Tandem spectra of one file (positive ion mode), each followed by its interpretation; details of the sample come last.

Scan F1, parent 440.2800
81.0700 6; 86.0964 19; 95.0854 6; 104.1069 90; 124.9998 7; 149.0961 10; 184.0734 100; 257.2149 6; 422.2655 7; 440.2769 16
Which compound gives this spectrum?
Likely formula C20H42NO7P ([M+H]+, ion C20H43NO7P+). Estimated probability 0.94. Observed at 267 s.
Fragment ions: m/z 81.0700 C6H9+; m/z 86.0964 C5H12N+; m/z 95.0854 C7H11+; m/z 104.1069 C5H14NO+; m/z 124.9998 C2H6O4P+; m/z 149.0961 C10H13O+; m/z 184.0734 C5H15NO4P+; m/z 422.2655 C20H41NO6P+ (loss of H2O); m/z 440.2769 C20H43NO7P+ (precursor)

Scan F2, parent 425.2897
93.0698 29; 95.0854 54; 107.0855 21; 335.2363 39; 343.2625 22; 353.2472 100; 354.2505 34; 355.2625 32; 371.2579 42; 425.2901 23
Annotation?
The ion is C24H41O6+. Estimated probability 1.00. Observed at 271 s.
Fragment ions: m/z 93.0698 C7H9+; m/z 95.0854 C7H11+; m/z 107.0855 C8H11+; m/z 335.2363 C24H31O+ (loss of H10O5); m/z 343.2625 C23H35O2+ (loss of CH6O4); m/z 353.2472 C24H33O2+ (loss of H8O4); m/z 371.2579 C24H35O3+ (loss of 3 H2O); m/z 425.2901 C24H41O6+ (precursor)

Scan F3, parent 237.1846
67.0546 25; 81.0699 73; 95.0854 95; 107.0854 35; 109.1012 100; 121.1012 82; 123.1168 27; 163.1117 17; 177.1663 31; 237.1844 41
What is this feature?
The ion is C15H25O2+. Estimated probability 1.00. Observed at 275 s.
Fragment ions: m/z 67.0546 C5H7+; m/z 81.0699 C6H9+; m/z 95.0854 C7H11+; m/z 107.0854 C8H11+; m/z 109.1012 C8H13+; m/z 121.1012 C9H13+; m/z 123.1168 C9H15+; m/z 163.1117 C11H15O+ (loss of C4H10O); m/z 237.1844 C15H25O2+ (precursor)

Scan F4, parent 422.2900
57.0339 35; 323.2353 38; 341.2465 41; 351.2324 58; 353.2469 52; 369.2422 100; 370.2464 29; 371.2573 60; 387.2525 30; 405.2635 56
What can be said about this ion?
Likely formula C24H36O5 ([M+NH4]+, ion C24H40NO5+). Estimated probability 0.93. Observed at 275 s.
Ranked candidates for C24H36O5 [M+NH4]+: 11% CC(CCC(O)O)C1CCC2C3C(=O)CC4CC(=O)CCC4(C)C3CC(=O)C12C; 89% none of these
Fragment ions: m/z 57.0339 C3H5O+; m/z 323.2353 C23H31O+ (loss of CH9NO4); m/z 341.2465 C23H33O2+ (loss of CH7NO3); m/z 351.2324 C24H31O2+ (loss of H9NO3); m/z 369.2422 C24H33O3+ (loss of 2 H2O + NH3); m/z 387.2525 C24H35O4+ (loss of H2O + NH3); m/z 405.2635 C24H37O5+ (loss of NH3)

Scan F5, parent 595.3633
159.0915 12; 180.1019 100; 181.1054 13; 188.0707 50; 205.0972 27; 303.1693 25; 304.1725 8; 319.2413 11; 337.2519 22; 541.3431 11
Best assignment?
Not annotated. Observed at 277 s.

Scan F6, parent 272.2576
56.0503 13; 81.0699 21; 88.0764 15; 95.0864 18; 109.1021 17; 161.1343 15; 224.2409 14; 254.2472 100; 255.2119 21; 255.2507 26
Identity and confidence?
Likely formula C16H33NO2 ([M+H]+, ion C16H34NO2+). Estimated probability 0.82. Observed at 277 s.
Fragment ions: m/z 56.0503 C3H6N+; m/z 81.0699 C6H9+; m/z 88.0764 C4H10NO+; m/z 95.0864 C7H11+; m/z 109.1021 C8H13+; m/z 254.2472 C16H32NO+ (loss of H2O)

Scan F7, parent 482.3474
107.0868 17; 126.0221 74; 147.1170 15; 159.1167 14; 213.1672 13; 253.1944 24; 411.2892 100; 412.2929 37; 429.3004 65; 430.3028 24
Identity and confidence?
Likely formula C27H44O6 ([M+NH4]+, ion C27H48NO6+). Estimated probability 0.96. Observed at 279 s.
Fragment ions: m/z 147.1170 C11H15+; m/z 159.1167 C12H15+; m/z 253.1944 C19H25+; m/z 411.2892 C27H39O3+ (loss of H9NO3); m/z 429.3004 C27H41O4+ (loss of 2 H2O + NH3)

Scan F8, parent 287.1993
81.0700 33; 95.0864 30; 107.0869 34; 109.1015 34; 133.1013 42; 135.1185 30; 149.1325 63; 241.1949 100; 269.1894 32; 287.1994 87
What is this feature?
The ion is C19H27O2+. Estimated probability 1.00. Observed at 280 s.
Fragment ions: m/z 81.0700 C6H9+; m/z 95.0864 C7H11+; m/z 109.1015 C8H13+; m/z 133.1013 C10H13+; m/z 149.1325 C11H17+; m/z 241.1949 C18H25+ (loss of CH2O2); m/z 269.1894 C19H25O+ (loss of H2O); m/z 287.1994 C19H27O2+ (precursor)

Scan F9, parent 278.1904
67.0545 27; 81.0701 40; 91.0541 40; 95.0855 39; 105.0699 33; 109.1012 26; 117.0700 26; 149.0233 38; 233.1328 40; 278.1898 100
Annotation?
The ion is C20H24N+. Estimated probability 1.00. Observed at 282 s.
Fragment ions: m/z 67.0545 C5H7+; m/z 81.0701 C6H9+; m/z 91.0541 C7H7+; m/z 95.0855 C7H11+; m/z 105.0699 C8H9+; m/z 109.1012 C8H13+; m/z 117.0700 C9H9+; m/z 233.1328 C18H17+ (loss of C2H7N); m/z 278.1898 C20H24N+ (precursor)

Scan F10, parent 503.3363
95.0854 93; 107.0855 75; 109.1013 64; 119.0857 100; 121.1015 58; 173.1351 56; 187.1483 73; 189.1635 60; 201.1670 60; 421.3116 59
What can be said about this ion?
Likely formula C30H46O6 ([M+H]+, ion C30H47O6+). Estimated probability 0.81. Observed at 283 s.
Fragment ions: m/z 95.0854 C7H11+; m/z 107.0855 C8H11+; m/z 109.1013 C8H13+; m/z 119.0857 C9H11+; m/z 121.1015 C9H13+; m/z 187.1483 C14H19+; m/z 189.1635 C14H21+; m/z 421.3116 C29H41O2+ (loss of CH6O4)

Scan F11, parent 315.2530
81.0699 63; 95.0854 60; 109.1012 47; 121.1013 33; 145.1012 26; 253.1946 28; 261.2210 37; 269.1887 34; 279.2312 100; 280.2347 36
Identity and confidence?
Likely formula C18H34O4 ([M+H]+, ion C18H35O4+). Estimated probability 0.78. Observed at 284 s.
Ranked candidates for C18H34O4 [M+H]+: 10% 18-hydroxy-(9,10)-epoxy-octadecanoate, O=C(O)CCCCCCCC1OC1CCCCCCCCO; 90% none of these
Fragment ions: m/z 81.0699 C6H9+; m/z 95.0854 C7H11+; m/z 109.1012 C8H13+; m/z 121.1013 C9H13+; m/z 145.1012 C11H13+; m/z 261.2210 C18H29O+ (loss of 3 H2O); m/z 279.2312 C18H31O2+ (loss of 2 H2O)

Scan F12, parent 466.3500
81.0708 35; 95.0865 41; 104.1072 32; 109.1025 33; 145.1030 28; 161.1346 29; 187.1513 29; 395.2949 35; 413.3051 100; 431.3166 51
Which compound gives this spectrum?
The ion is C27H48NO5+. Estimated probability 1.00. Observed at 285 s.
Fragment ions: m/z 81.0708 C6H9+; m/z 95.0865 C7H11+; m/z 395.2949 C27H39O2+ (loss of H9NO3); m/z 413.3051 C27H41O3+ (loss of 2 H2O + NH3); m/z 431.3166 C27H43O4+ (loss of H2O + NH3)

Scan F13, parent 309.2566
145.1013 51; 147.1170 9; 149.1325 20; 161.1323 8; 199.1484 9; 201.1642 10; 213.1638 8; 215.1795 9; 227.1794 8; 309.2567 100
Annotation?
The ion is C23H33+. May be an in-source fragment. Estimated probability 0.91. Observed at 288 s.
Fragment ions: m/z 145.1013 C11H13+; m/z 147.1170 C11H15+; m/z 149.1325 C11H17+; m/z 161.1323 C12H17+; m/z 199.1484 C15H19+; m/z 201.1642 C15H21+; m/z 213.1638 C16H21+ (loss of C7H12); m/z 215.1795 C16H23+ (loss of C7H10); m/z 227.1794 C17H23+ (loss of C6H10); m/z 309.2567 C23H33+ (precursor)

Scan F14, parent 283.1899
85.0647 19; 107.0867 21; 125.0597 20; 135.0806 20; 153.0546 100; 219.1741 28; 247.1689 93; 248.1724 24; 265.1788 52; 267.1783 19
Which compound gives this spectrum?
Likely formula C16H26O4 ([M+H]+, ion C16H27O4+). Estimated probability 0.82. Observed at 293 s.
Ranked candidates for C16H26O4 [M+H]+: 7% Pholiotone B, CCCCCCC(O)CC1CC2=C(CCC(O)C2=O)O1; 7% CCCCCCC(O)C1CCC2=C(O1)C(O)CCC2=O; 86% none of these
Fragment ions: m/z 85.0647 C5H9O+; m/z 107.0867 C8H11+; m/z 125.0597 C7H9O2+; m/z 135.0806 C9H11O+; m/z 153.0546 C8H9O3+; m/z 219.1741 C15H23O+ (loss of CH2O2 + H2O); m/z 247.1689 C16H23O2+ (loss of 2 H2O); m/z 265.1788 C16H25O3+ (loss of H2O)

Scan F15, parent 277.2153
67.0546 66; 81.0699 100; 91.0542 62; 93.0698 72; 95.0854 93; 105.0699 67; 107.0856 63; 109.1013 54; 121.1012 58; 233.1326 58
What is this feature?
Not annotated. Observed at 298 s.

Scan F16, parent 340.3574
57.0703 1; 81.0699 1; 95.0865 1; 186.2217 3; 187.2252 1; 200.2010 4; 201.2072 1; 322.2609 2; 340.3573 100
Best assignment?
The ion is C22H46NO+. Estimated probability 1.00. Observed at 298 s.
Fragment ions: m/z 57.0703 C4H9+; m/z 81.0699 C6H9+; m/z 95.0865 C7H11+; m/z 186.2217 C12H28N+; m/z 200.2010 C12H26NO+; m/z 340.3573 C22H46NO+ (precursor)

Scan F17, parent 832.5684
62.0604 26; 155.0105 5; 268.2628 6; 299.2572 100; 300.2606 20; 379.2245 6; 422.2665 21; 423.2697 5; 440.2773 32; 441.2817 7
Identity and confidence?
Unassigned. Observed at 301 s.

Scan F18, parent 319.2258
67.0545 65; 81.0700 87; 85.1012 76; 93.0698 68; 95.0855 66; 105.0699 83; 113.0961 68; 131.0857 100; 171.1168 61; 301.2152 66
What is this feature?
No annotation. Observed at 302 s.

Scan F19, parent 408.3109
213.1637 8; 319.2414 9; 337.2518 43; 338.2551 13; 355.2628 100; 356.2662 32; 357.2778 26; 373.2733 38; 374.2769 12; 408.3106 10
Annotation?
The ion is C24H42NO4+. Estimated probability 1.00. Observed at 303 s.
Fragment ions: m/z 213.1637 C16H21+; m/z 319.2414 C24H31+ (loss of H11NO4); m/z 337.2518 C24H33O+ (loss of H9NO3); m/z 355.2628 C24H35O2+ (loss of 2 H2O + NH3); m/z 373.2733 C24H37O3+ (loss of H2O + NH3); m/z 408.3106 C24H42NO4+ (precursor)

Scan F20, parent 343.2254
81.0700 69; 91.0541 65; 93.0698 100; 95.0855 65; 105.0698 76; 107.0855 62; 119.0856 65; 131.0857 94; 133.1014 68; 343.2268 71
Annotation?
The ion is C22H31O3+. Estimated probability 1.00. Observed at 304 s.
Fragment ions: m/z 81.0700 C6H9+; m/z 91.0541 C7H7+; m/z 93.0698 C7H9+; m/z 95.0855 C7H11+; m/z 105.0698 C8H9+; m/z 107.0855 C8H11+; m/z 119.0856 C9H11+; m/z 131.0857 C10H11+; m/z 133.1014 C10H13+; m/z 343.2268 C22H31O3+ (precursor)

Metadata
Species: Mus musculus
Mass spectrometer: Q Exactive
Preparation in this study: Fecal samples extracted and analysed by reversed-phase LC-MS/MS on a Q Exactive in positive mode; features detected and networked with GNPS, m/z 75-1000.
Medium: high-fat diet
Time: age 15.5 weeks
Treatment: air (control)
Material: feces
Genotype: Ldlr knockout
Method: RPLC positive mode Q Exactive
Health: healthy
Project: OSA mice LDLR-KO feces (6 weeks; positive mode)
